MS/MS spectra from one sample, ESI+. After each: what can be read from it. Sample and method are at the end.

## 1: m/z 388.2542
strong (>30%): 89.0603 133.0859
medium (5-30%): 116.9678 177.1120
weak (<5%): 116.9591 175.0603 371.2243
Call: [M+NH4]+ of C16H34O9: Octaethylene glycol, OCCOCCOCCOCCOCCOCCOCCOCCO. Likely class: Organooxygen compounds. Estimated probability 0.91. Observed at 41.9 min.
Candidates for C16H34O9 [M+NH4]+, with the chance of each: 0.91 Octaethylene glycol, OCCOCCOCCOCCOCCOCCOCCOCCO; 0.09 something else

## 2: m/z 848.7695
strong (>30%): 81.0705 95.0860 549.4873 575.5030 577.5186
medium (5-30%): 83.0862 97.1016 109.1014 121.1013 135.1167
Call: [M+NH4]+ of TG 50:2, C53H98O6 (rule-based lipid annotation). Only the total of carbons and double bonds is known. Observed at 31.3 min.

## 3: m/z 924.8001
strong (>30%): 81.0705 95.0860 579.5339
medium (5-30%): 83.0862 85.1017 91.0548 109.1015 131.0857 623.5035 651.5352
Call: Lipid: TG 56:6 (C59H102O6, [M+NH4]+). Observed at 32.2 min.

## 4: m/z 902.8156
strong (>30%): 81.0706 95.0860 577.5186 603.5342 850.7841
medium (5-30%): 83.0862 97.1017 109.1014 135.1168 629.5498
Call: [M+NH4]+ of TG 54:3, C57H104O6 (rule-based lipid annotation). Observed at 32.6 min.

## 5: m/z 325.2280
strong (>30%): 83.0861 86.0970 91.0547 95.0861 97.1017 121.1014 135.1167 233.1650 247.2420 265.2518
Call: [M]+ of C21H29N2O: Denatonium, CC[N+](CC)(CC(=O)Nc1c(C)cccc1C)Cc1ccccc1. Estimated probability 0.95. Observed at 39.9 min.
Candidates for C21H29N2O [M]+, with the chance of each: 0.95 Denatonium, CC[N+](CC)(CC(=O)Nc1c(C)cccc1C)Cc1ccccc1; 0.05 something else

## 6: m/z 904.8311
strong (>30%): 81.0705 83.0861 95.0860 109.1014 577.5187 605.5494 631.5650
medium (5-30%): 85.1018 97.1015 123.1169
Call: Level 3: TG 54:2 | C57H106O6 | [M+NH4]+. Observed at 33.2 min.

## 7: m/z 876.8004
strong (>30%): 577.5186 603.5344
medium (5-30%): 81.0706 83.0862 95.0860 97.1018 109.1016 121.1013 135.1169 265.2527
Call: [M+NH4]+ of TG 52:2, C55H102O6 (rule-based lipid annotation). Observed at 32.5 min.

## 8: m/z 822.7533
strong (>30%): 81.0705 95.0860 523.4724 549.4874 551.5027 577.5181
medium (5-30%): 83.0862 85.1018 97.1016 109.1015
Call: Lipid: TG 48:1 (C51H96O6, [M+NH4]+). Observed at 31.3 min.

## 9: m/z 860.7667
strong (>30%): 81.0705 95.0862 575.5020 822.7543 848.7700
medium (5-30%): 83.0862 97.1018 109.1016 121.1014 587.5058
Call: [M+NH4]+ of TG 51:3, C54H98O6 (rule-based lipid annotation). Observed at 31.5 min.

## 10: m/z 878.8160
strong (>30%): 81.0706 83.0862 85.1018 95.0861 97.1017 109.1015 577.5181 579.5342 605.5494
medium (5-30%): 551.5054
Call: Level 3: TG 52:1 | C55H104O6 | [M+NH4]+. Observed at 33.9 min.

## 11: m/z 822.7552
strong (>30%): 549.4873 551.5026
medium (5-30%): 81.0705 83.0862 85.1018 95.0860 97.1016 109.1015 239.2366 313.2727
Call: Lipid: TG 48:1 (C51H96O6, [M+NH4]+). Observed at 31.9 min.

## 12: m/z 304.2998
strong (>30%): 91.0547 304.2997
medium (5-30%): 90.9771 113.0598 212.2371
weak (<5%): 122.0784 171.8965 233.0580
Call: Benzododecinium, CCCCCCCCCCCC[N+](C)(C)Cc1ccccc1 or a close isomer (C21H38N, [M]+). Likely class: Benzene and substituted derivatives. Estimated probability 0.95. Observed at 44.1 min.
Candidates for C21H38N [M]+, with the chance of each: 0.48 Benzododecinium, CCCCCCCCCCCC[N+](C)(C)Cc1ccccc1; 0.52 something else

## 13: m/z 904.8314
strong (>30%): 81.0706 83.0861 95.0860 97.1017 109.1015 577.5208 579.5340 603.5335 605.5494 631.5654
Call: [M+NH4]+ of TG 54:2, C57H106O6 (rule-based lipid annotation). Observed at 33.8 min.

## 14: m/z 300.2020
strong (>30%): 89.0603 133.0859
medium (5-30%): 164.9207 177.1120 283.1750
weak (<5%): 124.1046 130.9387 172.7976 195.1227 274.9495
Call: [M+NH4]+ of C12H26O7: Hexaethylene glycol, OCCOCCOCCOCCOCCOCCO. Likely class: Organooxygen compounds. Estimated probability 0.97. Observed at 41.1 min.
Candidates for C12H26O7 [M+NH4]+, with the chance of each: 0.97 Hexaethylene glycol, OCCOCCOCCOCCOCCOCCO; 0.03 something else

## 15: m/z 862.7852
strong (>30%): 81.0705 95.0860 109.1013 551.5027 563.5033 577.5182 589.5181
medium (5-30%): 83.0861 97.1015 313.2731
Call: [M+NH4]+ of TG 51:2, C54H100O6 (rule-based lipid annotation). Observed at 32.4 min.

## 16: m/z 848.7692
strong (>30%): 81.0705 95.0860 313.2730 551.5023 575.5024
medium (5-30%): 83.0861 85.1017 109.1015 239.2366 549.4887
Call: Level 3: TG 50:2 | C53H98O6 | [M+NH4]+. Observed at 32.2 min.

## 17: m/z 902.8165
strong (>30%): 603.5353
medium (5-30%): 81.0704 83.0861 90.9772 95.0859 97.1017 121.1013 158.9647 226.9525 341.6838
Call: Lipid: TG 54:3 (C57H104O6, [M+NH4]+). Observed at 36.2 min.

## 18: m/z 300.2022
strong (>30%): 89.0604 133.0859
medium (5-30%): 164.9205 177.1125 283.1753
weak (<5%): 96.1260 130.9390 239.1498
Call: [M+NH4]+ of C12H26O7: Hexaethylene glycol, OCCOCCOCCOCCOCCOCCO. Likely class: Organooxygen compounds. Estimated probability 0.97. Observed at 40.5 min.
Candidates for C12H26O7 [M+NH4]+, with the chance of each: 0.97 Hexaethylene glycol, OCCOCCOCCOCCOCCOCCO; 0.03 something else

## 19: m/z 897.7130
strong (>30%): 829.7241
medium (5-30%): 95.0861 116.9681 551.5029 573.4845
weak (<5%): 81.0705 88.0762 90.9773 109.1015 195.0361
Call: Not annotated. Observed at 33.2 min.

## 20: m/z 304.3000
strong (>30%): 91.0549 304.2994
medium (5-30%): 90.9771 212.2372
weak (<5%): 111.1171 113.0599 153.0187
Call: Benzododecinium, CCCCCCCCCCCC[N+](C)(C)Cc1ccccc1 or a close isomer (C21H38N, [M]+). Likely class: Benzene and substituted derivatives. Estimated probability 0.96. Observed at 42.5 min.
Candidates for C21H38N [M]+, with the chance of each: 0.96 Benzododecinium, CCCCCCCCCCCC[N+](C)(C)Cc1ccccc1; 0.04 something else

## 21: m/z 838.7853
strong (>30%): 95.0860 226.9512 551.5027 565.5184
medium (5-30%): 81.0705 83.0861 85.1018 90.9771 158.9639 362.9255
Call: Level 3: TG 49:0 | C52H100O6 | [M+NH4]+. Observed at 33.7 min.

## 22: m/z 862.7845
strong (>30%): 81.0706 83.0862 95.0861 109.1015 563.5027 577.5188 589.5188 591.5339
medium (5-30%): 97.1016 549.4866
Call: Lipid: TG 51:2 (C54H100O6, [M+NH4]+). Observed at 31.8 min.

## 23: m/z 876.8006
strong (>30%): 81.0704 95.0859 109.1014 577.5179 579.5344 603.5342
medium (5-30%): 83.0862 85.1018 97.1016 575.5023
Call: Lipid: TG 52:2 (C55H102O6, [M+NH4]+). Observed at 33.3 min.

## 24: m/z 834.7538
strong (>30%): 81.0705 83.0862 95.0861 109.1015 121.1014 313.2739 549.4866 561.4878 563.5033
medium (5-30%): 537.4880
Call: Level 3: TG 49:2 | C52H96O6 | [M+NH4]+. Observed at 31.4 min.

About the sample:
Organism or sample type: Homo sapiens
MS platform: Exactive (Thermo Scientific)
Preparation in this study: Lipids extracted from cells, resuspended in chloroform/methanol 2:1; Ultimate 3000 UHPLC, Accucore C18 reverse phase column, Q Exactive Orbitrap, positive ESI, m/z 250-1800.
Treatment: palmitate
Strain: HepG2
Extract: chloroform/methanol
Material: hepatoma cells
Study: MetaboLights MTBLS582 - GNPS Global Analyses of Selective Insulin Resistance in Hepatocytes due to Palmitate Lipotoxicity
